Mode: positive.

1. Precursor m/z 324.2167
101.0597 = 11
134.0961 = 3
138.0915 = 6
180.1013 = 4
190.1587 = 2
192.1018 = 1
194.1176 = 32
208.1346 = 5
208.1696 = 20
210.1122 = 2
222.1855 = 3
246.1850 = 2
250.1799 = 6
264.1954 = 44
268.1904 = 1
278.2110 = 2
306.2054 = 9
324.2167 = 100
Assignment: The ion is C18H30NO4+. Elutes at 3.9 min.
Fragment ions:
324.2167 precursor
306.2054 C18H28NO3+ (H2O lost)
278.2110 C17H28NO2+ (CH2O2 lost)
264.1954 C16H26NO2+ (C2H4O2 lost)
250.1799 C15H24NO2+ (C3H6O2 lost)
246.1850 C16H24NO+ (C2H6O3 lost)
222.1855 C14H24NO+
210.1122 C11H16NO3+
208.1696 C13H22NO+
194.1176 C11H16NO2+
190.1587 C13H20N+
180.1013 C10H14NO2+
138.0915 C8H12NO+
134.0961 C9H12N+
101.0597 C5H9O2+

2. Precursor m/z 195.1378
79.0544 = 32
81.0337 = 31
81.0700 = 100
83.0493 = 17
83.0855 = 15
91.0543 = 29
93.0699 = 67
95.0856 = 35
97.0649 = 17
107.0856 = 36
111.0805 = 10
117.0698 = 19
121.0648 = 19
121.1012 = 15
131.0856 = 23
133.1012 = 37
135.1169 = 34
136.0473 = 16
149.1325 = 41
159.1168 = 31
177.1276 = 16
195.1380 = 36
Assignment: The ion is C12H19O2+. Elutes at 4.1 min.
Fragment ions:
195.1380 precursor
177.1276 C12H17O+ (H2O lost)
159.1168 C12H15+ (2 H2O lost)
149.1325 C11H17+ (CH2O2 lost)
135.1169 C10H15+ (C2H4O2 lost)
133.1012 C10H13+ (C2H6O2 lost)
131.0856 C10H11+ (C2H8O2 lost)
121.1012 C9H13+ (C3H6O2 lost)
121.0648 C8H9O+ (C4H10O lost)
117.0698 C9H9+ (C3H10O2 lost)
111.0805 C7H11O+ (C5H8O lost)
107.0856 C8H11+ (C4H8O2 lost)
97.0649 C6H9O+ (C6H10O lost)
95.0856 C7H11+
93.0699 C7H9+
91.0543 C7H7+
83.0855 C6H11+
83.0493 C5H7O+
81.0700 C6H9+
81.0337 C5H5O+
79.0544 C6H7+

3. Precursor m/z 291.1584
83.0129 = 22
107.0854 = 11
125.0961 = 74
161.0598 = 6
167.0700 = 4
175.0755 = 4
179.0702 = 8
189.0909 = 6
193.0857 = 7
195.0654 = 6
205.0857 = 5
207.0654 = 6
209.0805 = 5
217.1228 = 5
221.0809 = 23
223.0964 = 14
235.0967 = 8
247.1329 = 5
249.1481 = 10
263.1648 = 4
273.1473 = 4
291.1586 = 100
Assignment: The ion is C17H23O4+. Elutes at 4.2 min.
Fragment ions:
291.1586 precursor
273.1473 C17H21O3+ (H2O lost)
263.1648 C16H23O3+ (CO lost)
249.1481 C15H21O3+ (C2H2O lost)
247.1329 C15H19O3+ (C2H4O lost)
235.0967 C13H15O4+ (C4H8 lost)
223.0964 C12H15O4+ (C5H8 lost)
221.0809 C12H13O4+ (C5H10 lost)
217.1228 C14H17O2+ (C3H6O2 lost)
209.0805 C11H13O4+ (C6H10 lost)
207.0654 C11H11O4+ (C6H12 lost)
205.0857 C12H13O3+ (C5H10O lost)
195.0654 C10H11O4+ (C7H12 lost)
193.0857 C11H13O3+ (C6H10O lost)
189.0909 C12H13O2+
179.0702 C10H11O3+
175.0755 C11H11O2+
167.0700 C9H11O3+
161.0598 C10H9O2+
125.0961 C8H13O+
107.0854 C8H11+
83.0129 C4H3O2+

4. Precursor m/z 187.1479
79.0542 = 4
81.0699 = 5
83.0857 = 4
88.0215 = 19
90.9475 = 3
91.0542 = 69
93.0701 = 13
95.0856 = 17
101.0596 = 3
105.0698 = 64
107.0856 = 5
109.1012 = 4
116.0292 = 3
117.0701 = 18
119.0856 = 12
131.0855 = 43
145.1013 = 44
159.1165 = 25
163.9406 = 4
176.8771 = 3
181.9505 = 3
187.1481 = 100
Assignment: The ion is C14H19+. Elutes at 4.0 min.
Fragment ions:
187.1481 precursor
159.1165 C12H15+ (C2H4 lost)
145.1013 C11H13+ (C3H6 lost)
131.0855 C10H11+ (C4H8 lost)
119.0856 C9H11+ (C5H8 lost)
117.0701 C9H9+ (C5H10 lost)
109.1012 C8H13+ (C6H6 lost)
107.0856 C8H11+ (C6H8 lost)
105.0698 C8H9+ (C6H10 lost)
95.0856 C7H11+ (C7H8 lost)
93.0701 C7H9+ (C7H10 lost)
91.0542 C7H7+ (C7H12 lost)
83.0857 C6H11+
81.0699 C6H9+
79.0542 C6H7+

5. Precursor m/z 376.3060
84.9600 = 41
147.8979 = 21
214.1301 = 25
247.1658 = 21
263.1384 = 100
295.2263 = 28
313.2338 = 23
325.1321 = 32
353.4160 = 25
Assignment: Unassigned. Elutes at 4.1 min.

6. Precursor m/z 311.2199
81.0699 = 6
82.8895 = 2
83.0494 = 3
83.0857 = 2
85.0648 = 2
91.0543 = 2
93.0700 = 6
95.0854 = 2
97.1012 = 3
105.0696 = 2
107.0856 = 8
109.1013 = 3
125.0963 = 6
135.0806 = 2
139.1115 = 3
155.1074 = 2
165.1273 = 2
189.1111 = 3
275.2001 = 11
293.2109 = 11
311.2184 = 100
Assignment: Not annotated. Elutes at 3.9 min.

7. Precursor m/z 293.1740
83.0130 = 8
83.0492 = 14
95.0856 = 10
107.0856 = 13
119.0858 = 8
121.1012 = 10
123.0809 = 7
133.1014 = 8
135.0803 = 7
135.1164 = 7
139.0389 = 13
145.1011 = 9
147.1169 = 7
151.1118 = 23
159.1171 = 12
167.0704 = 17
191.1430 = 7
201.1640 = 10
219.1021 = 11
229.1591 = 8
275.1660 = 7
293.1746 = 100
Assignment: Ion C17H25O4+, likely [M+H]+ of C17H24O4; structure open. Elutes at 3.9 min.
Chance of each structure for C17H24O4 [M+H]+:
Capsulactone, CC(=CC(C)C(C)O)C=C(C)c1oc(=O)c(C)c(O)c1C, p=0.30
salinipyrone A, CCC(O)C(C)C=C(C)C=Cc1oc(=O)c(C)c(O)c1C, p=0.09
not listed, p=0.61
Fragment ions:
293.1746 precursor
229.1591 C16H21O+ (CH2O2 + H2O lost)
219.1021 C13H15O3+ (C4H10O lost)
201.1640 C15H21+ (C2H4O4 lost)
191.1430 C13H19O+
167.0704 C9H11O3+
159.1171 C12H15+
151.1118 C10H15O+
147.1169 C11H15+
145.1011 C11H13+
139.0389 C7H7O3+
135.1164 C10H15+
135.0803 C9H11O+
133.1014 C10H13+
123.0809 C8H11O+
121.1012 C9H13+
119.0858 C9H11+
107.0856 C8H11+
95.0856 C7H11+
83.0492 C5H7O+
83.0130 C4H3O2+

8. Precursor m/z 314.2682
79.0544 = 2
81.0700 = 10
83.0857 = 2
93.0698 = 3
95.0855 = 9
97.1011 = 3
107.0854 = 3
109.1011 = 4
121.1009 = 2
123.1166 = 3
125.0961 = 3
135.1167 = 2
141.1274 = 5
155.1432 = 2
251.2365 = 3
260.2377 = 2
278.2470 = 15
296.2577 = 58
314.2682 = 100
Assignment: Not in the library, but it fragments like FA 18:2;O offset by +17.0265 = +H3N. That gives C18H36NO3+. The scaffold is a hypothesis. Elutes at 4.0 min.
Fragment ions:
314.2682 precursor
296.2577 C18H34NO2+ (H2O lost)
278.2470 C18H32NO+ (2 H2O lost)
260.2377 C18H30N+ (3 H2O lost)
251.2365 C17H31O+ (CH5NO2 lost)
135.1167 C10H15+
123.1166 C9H15+
121.1009 C9H13+
109.1011 C8H13+
107.0854 C8H11+
97.1011 C7H13+
95.0855 C7H11+
93.0698 C7H9+
83.0857 C6H11+
81.0700 C6H9+
79.0544 C6H7+

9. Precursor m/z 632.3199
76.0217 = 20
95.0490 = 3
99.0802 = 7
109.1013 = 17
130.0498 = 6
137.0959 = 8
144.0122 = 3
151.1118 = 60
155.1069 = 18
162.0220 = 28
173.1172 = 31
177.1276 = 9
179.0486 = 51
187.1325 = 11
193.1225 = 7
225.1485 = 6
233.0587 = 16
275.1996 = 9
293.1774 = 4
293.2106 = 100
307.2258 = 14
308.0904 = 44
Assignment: The ion is C29H50N3O10S+. Likely class: Carboxylic acids and derivatives. Elutes at 4.1 min.
Fragment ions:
307.2258 C19H31O3+
293.2106 C18H29O3+
275.1996 C18H27O2+
225.1485 C13H21O3+
193.1225 C12H17O2+
187.1325 C10H19O3+
177.1276 C12H17O+
173.1172 C9H17O3+
162.0220 C5H8NO3S+
155.1069 C9H15O2+
151.1118 C10H15O+
137.0959 C9H13O+
130.0498 C5H8NO3+
109.1013 C8H13+
99.0802 C6H11O+
76.0217 C2H6NS+

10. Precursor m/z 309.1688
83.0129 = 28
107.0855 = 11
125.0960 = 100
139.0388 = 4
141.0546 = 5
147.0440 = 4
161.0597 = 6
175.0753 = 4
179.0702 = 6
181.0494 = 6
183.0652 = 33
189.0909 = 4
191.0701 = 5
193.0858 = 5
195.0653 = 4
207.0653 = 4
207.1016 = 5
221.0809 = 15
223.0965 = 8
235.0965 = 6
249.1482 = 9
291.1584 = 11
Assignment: The ion is C17H25O5+. Elutes at 4.2 min.
Fragment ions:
291.1584 C17H23O4+ (H2O lost)
249.1482 C15H21O3+ (C2H4O2 lost)
235.0965 C13H15O4+ (C4H10O lost)
223.0965 C12H15O4+ (C5H10O lost)
221.0809 C12H13O4+ (C5H12O lost)
207.1016 C12H15O3+
207.0653 C11H11O4+
193.0858 C11H13O3+
191.0701 C11H11O3+
189.0909 C12H13O2+
183.0652 C9H11O4+
181.0494 C9H9O4+
179.0702 C10H11O3+
161.0597 C10H9O2+
147.0440 C9H7O2+
141.0546 C7H9O3+
125.0960 C8H13O+
107.0855 C8H11+
83.0129 C4H3O2+

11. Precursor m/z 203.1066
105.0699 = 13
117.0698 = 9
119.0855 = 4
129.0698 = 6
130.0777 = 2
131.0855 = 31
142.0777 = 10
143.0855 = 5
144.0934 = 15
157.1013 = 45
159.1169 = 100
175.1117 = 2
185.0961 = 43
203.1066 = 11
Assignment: The ion is C13H15O2+. Elutes at 4.0 min.
Fragment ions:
203.1066 precursor
185.0961 C13H13O+ (H2O lost)
159.1169 C12H15+ (CO2 lost)
157.1013 C12H13+ (CH2O2 lost)
144.0934 C11H12+•
143.0855 C11H11+ (C2H4O2 lost)
131.0855 C10H11+ (C3H4O2 lost)
129.0698 C10H9+ (C3H6O2 lost)
119.0855 C9H11+ (C4H4O2 lost)
117.0698 C9H9+ (C4H6O2 lost)
105.0699 C8H9+ (C5H6O2 lost)

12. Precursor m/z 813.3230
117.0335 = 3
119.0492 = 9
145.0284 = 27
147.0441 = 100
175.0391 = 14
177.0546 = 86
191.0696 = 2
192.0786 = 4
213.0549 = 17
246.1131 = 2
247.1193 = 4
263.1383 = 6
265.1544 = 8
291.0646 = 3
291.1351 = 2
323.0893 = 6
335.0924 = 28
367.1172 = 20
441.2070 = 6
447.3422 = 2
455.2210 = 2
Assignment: Unassigned. Elutes at 3.9 min.

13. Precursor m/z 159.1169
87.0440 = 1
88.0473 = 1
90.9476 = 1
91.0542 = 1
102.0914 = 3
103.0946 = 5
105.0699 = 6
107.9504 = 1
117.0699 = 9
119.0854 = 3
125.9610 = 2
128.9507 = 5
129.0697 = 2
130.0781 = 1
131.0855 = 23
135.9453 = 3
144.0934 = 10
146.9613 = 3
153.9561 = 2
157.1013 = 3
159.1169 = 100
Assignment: The ion is C12H15+. Elutes at 4.0 min.
Chance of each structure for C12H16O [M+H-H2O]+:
4,6-dimethyl-1,2,3,4-tetrahydronaphthalen-1-ol, Cc1ccc2c(c1)C(C)CCC2O, p=0.09
1,6-dimethyl-3,4-dihydro-2H-naphthalen-1-ol, Cc1ccc2c(c1)CCCC2(C)O, p=0.09
4,5-dimethyl-1,2,3,4-tetrahydronaphthalen-1-ol, Cc1cccc2c1C(C)CCC2O, p=0.05
2,2,5-trimethyl-1,3-dihydroinden-1-ol, Cc1ccc2c(c1)CC(C)(C)C2O, p=0.03
not listed, p=0.74
Fragment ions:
159.1169 precursor
144.0934 C11H12+•
131.0855 C10H11+ (C2H4 lost)
129.0697 C10H9+ (C2H6 lost)
119.0854 C9H11+ (C3H4 lost)
117.0699 C9H9+ (C3H6 lost)
105.0699 C8H9+ (C4H6 lost)

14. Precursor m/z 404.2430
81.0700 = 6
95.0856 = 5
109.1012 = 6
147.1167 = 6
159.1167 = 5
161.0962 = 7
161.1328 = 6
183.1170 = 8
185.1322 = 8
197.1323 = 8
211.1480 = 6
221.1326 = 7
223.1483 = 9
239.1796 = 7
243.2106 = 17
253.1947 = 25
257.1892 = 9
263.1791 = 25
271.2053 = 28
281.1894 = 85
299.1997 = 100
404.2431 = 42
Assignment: The ion is C23H34NO5+. Elutes at 4.1 min.
Fragment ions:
404.2431 precursor
299.1997 C20H27O2+
281.1894 C20H25O+
271.2053 C19H27O+
263.1791 C20H23+
257.1892 C18H25O+
253.1947 C19H25+
243.2106 C18H27+
239.1796 C18H23+
223.1483 C17H19+
221.1326 C17H17+
211.1480 C16H19+
197.1323 C15H17+
185.1322 C14H17+
183.1170 C14H15+
161.1328 C12H17+
161.0962 C11H13O+
159.1167 C12H15+
147.1167 C11H15+
109.1012 C8H13+
95.0856 C7H11+
81.0700 C6H9+

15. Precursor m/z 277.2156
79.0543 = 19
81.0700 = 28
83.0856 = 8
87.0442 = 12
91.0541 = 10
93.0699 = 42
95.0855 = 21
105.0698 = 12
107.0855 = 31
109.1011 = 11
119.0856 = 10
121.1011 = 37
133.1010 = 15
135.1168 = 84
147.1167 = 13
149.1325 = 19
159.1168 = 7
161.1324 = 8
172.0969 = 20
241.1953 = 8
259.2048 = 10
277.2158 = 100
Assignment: The ion is C18H29O2+. Elutes at 4.0 min.
Fragment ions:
277.2158 precursor
259.2048 C18H27O+ (H2O lost)
241.1953 C18H25+ (2 H2O lost)
161.1324 C12H17+
159.1168 C12H15+
149.1325 C11H17+
147.1167 C11H15+
135.1168 C10H15+
133.1010 C10H13+
121.1011 C9H13+
119.0856 C9H11+
109.1011 C8H13+
107.0855 C8H11+
105.0698 C8H9+
95.0855 C7H11+
93.0699 C7H9+
91.0541 C7H7+
87.0442 C4H7O2+
83.0856 C6H11+
81.0700 C6H9+
79.0543 C6H7+

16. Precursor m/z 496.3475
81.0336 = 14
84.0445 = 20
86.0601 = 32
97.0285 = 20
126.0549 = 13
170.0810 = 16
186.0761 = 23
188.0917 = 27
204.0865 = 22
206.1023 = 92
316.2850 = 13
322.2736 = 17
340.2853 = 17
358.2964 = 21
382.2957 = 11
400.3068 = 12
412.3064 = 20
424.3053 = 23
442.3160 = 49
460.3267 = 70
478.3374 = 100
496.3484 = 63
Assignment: Ion C24H50NO9+, likely [M+H]+ of C24H49NO9; structure open. Elutes at 4.1 min.
Fragment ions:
496.3484 precursor
478.3374 C24H48NO8+ (H2O lost)
460.3267 C24H46NO7+ (2 H2O lost)
442.3160 C24H44NO6+ (3 H2O lost)
424.3053 C24H42NO5+ (H8O4 lost)
412.3064 C23H42NO5+ (CH8O4 lost)
400.3068 C22H42NO5+ (C2H8O4 lost)
382.2957 C22H40NO4+
358.2964 C20H40NO4+
316.2850 C18H38NO3+
206.1023 C8H16NO5+
204.0865 C8H14NO5+
188.0917 C8H14NO4+
186.0761 C8H12NO4+
170.0810 C8H12NO3+
126.0549 C6H8NO2+
97.0285 C5H5O2+
86.0601 C4H8NO+
84.0445 C4H6NO+
81.0336 C5H5O+

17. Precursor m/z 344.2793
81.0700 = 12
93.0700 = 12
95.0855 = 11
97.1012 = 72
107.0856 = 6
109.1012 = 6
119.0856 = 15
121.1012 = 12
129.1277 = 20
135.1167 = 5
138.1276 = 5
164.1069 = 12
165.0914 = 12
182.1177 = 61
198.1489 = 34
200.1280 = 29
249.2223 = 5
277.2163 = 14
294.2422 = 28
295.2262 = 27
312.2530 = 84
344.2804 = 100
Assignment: The ion is C19H38NO4+. Likely class: Fatty Acyls. Elutes at 4.0 min.
Fragment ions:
344.2804 precursor
312.2530 C18H34NO3+ (CH4O lost)
295.2262 C18H31O3+ (CH7NO lost)
294.2422 C18H32NO2+ (CH6O2 lost)
277.2163 C18H29O2+ (CH9NO2 lost)
249.2223 C17H29O+ (C2H9NO3 lost)
200.1280 C10H18NO3+
198.1489 C11H20NO2+
182.1177 C10H16NO2+
165.0914 C10H13O2+
164.1069 C10H14NO+
138.1276 C9H16N+
135.1167 C10H15+
129.1277 C8H17O+
121.1012 C9H13+
119.0856 C9H11+
109.1012 C8H13+
107.0856 C8H11+
97.1012 C7H13+
95.0855 C7H11+
93.0700 C7H9+
81.0700 C6H9+

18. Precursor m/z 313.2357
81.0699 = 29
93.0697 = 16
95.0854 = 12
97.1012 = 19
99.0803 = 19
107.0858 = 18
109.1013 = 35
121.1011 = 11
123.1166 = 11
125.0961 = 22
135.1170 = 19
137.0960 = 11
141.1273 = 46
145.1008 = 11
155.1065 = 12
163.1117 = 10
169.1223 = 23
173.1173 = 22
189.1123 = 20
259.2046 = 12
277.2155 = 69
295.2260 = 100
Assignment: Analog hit: FA 18:2;O | [M+H]+ | delta +15.9949 | +O. Formula C18H32O4, [M+H]+. The formula is firmer than the structure. Elutes at 4.1 min.
Fragment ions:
295.2260 C18H31O3+ (H2O lost)
277.2155 C18H29O2+ (2 H2O lost)
259.2046 C18H27O+ (3 H2O lost)
169.1223 C10H17O2+
163.1117 C11H15O+
155.1065 C9H15O2+
145.1008 C11H13+
137.0960 C9H13O+
135.1170 C10H15+
125.0961 C8H13O+
123.1166 C9H15+
121.1011 C9H13+
109.1013 C8H13+
107.0858 C8H11+
99.0803 C6H11O+
97.1012 C7H13+
95.0854 C7H11+
93.0697 C7H9+
81.0699 C6H9+

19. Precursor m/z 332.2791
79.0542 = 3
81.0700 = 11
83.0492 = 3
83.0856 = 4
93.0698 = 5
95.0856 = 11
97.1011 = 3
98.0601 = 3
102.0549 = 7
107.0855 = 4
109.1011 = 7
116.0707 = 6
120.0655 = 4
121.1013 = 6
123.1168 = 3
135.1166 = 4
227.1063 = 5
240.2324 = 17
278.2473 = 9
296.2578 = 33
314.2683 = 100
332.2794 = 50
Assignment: Ion C18H38NO4+, likely [M+H]+ of C18H37NO4; structure open. Elutes at 4.2 min.
Fragment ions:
332.2794 precursor
314.2683 C18H36NO3+ (H2O lost)
296.2578 C18H34NO2+ (2 H2O lost)
278.2473 C18H32NO+ (3 H2O lost)
240.2324 C15H30NO+ (C3H8O3 lost)
121.1013 C9H13+
120.0655 C4H10NO3+
116.0707 C5H10NO2+
109.1011 C8H13+
107.0855 C8H11+
102.0549 C4H8NO2+
95.0856 C7H11+
93.0698 C7H9+
83.0856 C6H11+
81.0700 C6H9+

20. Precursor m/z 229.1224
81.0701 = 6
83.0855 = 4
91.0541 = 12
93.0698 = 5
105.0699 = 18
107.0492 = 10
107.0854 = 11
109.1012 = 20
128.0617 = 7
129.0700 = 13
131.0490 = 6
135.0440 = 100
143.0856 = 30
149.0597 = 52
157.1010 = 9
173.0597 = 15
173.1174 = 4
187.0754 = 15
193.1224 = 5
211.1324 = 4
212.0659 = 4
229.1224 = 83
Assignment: The ion is C15H17O2+. Elutes at 4.1 min.
Fragment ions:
229.1224 precursor
187.0754 C12H11O2+ (C3H6 lost)
173.0597 C11H9O2+ (C4H8 lost)
157.1010 C12H13+ (C3H4O2 lost)
149.0597 C9H9O2+ (C6H8 lost)
143.0856 C11H11+ (C4H6O2 lost)
135.0440 C8H7O2+ (C7H10 lost)
131.0490 C9H7O+ (C6H10O lost)
129.0700 C10H9+
109.1012 C8H13+
107.0854 C8H11+
107.0492 C7H7O+
105.0699 C8H9+
93.0698 C7H9+
91.0541 C7H7+
83.0855 C6H11+
81.0701 C6H9+

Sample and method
Organism: Zea mays, Bacillus subtilis
Mass spectrometer: Q-Exactive
Preparation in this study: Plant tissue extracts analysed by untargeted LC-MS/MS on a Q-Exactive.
Time: time point T4
Material: seed
Title: Corn Time Laps II
MassIVE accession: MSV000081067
